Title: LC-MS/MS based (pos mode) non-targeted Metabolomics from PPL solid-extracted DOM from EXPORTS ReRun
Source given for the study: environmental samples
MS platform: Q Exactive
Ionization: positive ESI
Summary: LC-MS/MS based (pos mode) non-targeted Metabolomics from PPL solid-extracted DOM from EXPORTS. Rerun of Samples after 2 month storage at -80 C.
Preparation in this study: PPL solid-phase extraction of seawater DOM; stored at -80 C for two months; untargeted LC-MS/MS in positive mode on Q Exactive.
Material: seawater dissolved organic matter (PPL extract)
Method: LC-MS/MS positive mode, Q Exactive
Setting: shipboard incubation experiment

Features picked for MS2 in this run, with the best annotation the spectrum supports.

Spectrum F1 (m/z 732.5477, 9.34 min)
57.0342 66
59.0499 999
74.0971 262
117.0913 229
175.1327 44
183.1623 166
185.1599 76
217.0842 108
Ion formula C36H78NO13+; adduct and structure open. Likely class: Organooxygen compounds. (p = 0.96).
Peak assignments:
- m/z 57.0342 C3H5O+
- m/z 59.0499 C3H7O+
- m/z 117.0913 C6H13O2+
- m/z 175.1327 C9H19O3+

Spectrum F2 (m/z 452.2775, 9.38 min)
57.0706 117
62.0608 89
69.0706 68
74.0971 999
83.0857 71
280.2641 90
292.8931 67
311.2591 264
C21H43NO7P+; most likely C21H42NO7P as [M+H]+. No structure assigned. Likely class: Glycerophospholipids. (p = 0.97).
Peak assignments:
- m/z 57.0706 C4H9+
- m/z 62.0608 C2H8NO+
- m/z 69.0706 C5H9+
- m/z 74.0971 C4H12N+
- m/z 83.0857 C6H11+
- m/z 280.2641 C18H34NO+
- m/z 311.2591 C19H35O3+

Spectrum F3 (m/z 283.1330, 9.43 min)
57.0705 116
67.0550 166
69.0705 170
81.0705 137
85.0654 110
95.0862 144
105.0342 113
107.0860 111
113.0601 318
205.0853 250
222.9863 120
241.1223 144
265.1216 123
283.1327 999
Ion formula C18H19O3+; adduct and structure open. (p = 0.98).
Peak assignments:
- m/z 57.0705 C4H9+
- m/z 67.0550 C5H7+
- m/z 69.0705 C5H9+
- m/z 81.0705 C6H9+
- m/z 85.0654 C5H9O+
- m/z 95.0862 C7H11+
- m/z 105.0342 C7H5O+
- m/z 107.0860 C8H11+
- m/z 113.0601 C6H9O2+
- m/z 241.1223 C16H17O2+ (loss of C2H2O)
- m/z 283.1327 precursor

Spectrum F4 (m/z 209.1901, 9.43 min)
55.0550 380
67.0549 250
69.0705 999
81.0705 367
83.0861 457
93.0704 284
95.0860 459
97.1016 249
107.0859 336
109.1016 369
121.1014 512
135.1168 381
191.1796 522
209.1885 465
Ion formula C14H25O+; adduct and structure open. Likely class: Fatty Acyls. (p = 1.00).
Peak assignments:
- m/z 55.0550 C4H7+
- m/z 67.0549 C5H7+
- m/z 69.0705 C5H9+
- m/z 81.0705 C6H9+
- m/z 83.0861 C6H11+
- m/z 93.0704 C7H9+
- m/z 95.0860 C7H11+
- m/z 97.1016 C7H13+
- m/z 107.0859 C8H11+
- m/z 109.1016 C8H13+
- m/z 121.1014 C9H13+ (loss of C5H12O)
- m/z 135.1168 C10H15+ (loss of C4H10O)
- m/z 191.1796 C14H23+ (loss of H2O)
- m/z 209.1885 precursor

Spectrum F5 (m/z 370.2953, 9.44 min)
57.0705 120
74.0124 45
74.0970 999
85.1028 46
Ion formula C21H40NO4+; adduct and structure open. (p = 0.98).
Peak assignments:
- m/z 57.0705 C4H9+
- m/z 74.0970 C4H12N+

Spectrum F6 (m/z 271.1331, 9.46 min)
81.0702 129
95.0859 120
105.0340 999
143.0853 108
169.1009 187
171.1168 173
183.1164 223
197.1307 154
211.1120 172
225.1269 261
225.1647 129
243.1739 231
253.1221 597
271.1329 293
Ion formula C17H19O3+; adduct and structure open. (p = 0.99).
Peak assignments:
- m/z 81.0702 C6H9+
- m/z 95.0859 C7H11+
- m/z 105.0340 C7H5O+
- m/z 143.0853 C11H11+
- m/z 169.1009 C13H13+
- m/z 171.1168 C13H15+
- m/z 183.1164 C14H15+ (loss of C3H4O3)
- m/z 211.1120 C15H15O+ (loss of C2H4O2)
- m/z 271.1329 precursor

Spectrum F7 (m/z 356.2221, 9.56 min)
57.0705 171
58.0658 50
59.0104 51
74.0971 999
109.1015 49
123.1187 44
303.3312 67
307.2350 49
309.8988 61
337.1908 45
Ion formula C22H30NO3+; adduct and structure open. (p = 0.93).
Peak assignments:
- m/z 57.0705 C4H9+
- m/z 58.0658 C3H8N+
- m/z 74.0971 C4H12N+
- m/z 109.1015 C8H13+

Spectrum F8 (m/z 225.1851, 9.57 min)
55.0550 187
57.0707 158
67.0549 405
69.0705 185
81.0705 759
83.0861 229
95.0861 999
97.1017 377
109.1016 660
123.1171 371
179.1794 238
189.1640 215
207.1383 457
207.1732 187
Ion formula C14H25O2+; adduct and structure open. (p = 1.00).
Peak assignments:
- m/z 55.0550 C4H7+
- m/z 57.0707 C4H9+
- m/z 67.0549 C5H7+
- m/z 69.0705 C5H9+
- m/z 81.0705 C6H9+
- m/z 83.0861 C6H11+
- m/z 95.0861 C7H11+
- m/z 97.1017 C7H13+
- m/z 109.1016 C8H13+
- m/z 123.1171 C9H15+
- m/z 179.1794 C13H23+ (loss of CH2O2)
- m/z 189.1640 C14H21+ (loss of 2 H2O)

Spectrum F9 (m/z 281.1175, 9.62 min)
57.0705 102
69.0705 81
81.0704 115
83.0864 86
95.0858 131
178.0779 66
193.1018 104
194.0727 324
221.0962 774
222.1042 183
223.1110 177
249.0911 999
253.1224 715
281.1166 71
Ion formula C18H17O3+; adduct and structure open. (p = 0.99).
Peak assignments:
- m/z 57.0705 C4H9+
- m/z 69.0705 C5H9+
- m/z 81.0704 C6H9+
- m/z 83.0864 C6H11+
- m/z 95.0858 C7H11+
- m/z 193.1018 C15H13+ (loss of C3H4O3)
- m/z 194.0727 C14H10O+•
- m/z 221.0962 C16H13O+ (loss of C2H4O2)
- m/z 222.1042 C16H14O+•
- m/z 249.0911 C17H13O2+ (loss of CH4O)
- m/z 253.1224 C17H17O2+ (loss of CO)
- m/z 281.1166 precursor

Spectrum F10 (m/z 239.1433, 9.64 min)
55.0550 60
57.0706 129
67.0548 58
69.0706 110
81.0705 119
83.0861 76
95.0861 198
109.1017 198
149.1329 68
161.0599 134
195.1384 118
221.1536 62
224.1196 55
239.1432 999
Ion formula C17H19O+; adduct and structure open. (p = 0.98).
Peak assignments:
- m/z 55.0550 C4H7+
- m/z 57.0706 C4H9+
- m/z 67.0548 C5H7+
- m/z 69.0706 C5H9+
- m/z 81.0705 C6H9+
- m/z 83.0861 C6H11+
- m/z 95.0861 C7H11+
- m/z 109.1017 C8H13+
- m/z 224.1196 C16H16O+•
- m/z 239.1432 precursor

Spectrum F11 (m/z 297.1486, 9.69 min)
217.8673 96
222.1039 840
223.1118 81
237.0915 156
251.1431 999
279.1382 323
Ion formula C19H21O3+; adduct and structure open. (p = 1.00).
Peak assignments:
- m/z 222.1039 C16H14O+•
- m/z 223.1118 C16H15O+ (loss of C3H6O2)
- m/z 237.0915 C16H13O2+ (loss of C3H8O)
- m/z 251.1431 C18H19O+ (loss of CH2O2)
- m/z 279.1382 C19H19O2+ (loss of H2O)

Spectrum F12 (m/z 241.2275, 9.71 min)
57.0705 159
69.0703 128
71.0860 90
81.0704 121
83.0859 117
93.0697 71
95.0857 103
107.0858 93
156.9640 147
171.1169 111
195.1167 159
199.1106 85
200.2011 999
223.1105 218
Ion formula C14H29N2O+; adduct and structure open. (p = 0.95).
Peak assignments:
- m/z 57.0705 C4H9+
- m/z 69.0703 C5H9+
- m/z 71.0860 C5H11+
- m/z 81.0704 C6H9+
- m/z 83.0859 C6H11+
- m/z 93.0697 C7H9+
- m/z 95.0857 C7H11+
- m/z 107.0858 C8H11+
- m/z 200.2011 C12H26NO+ (loss of C2H3N)
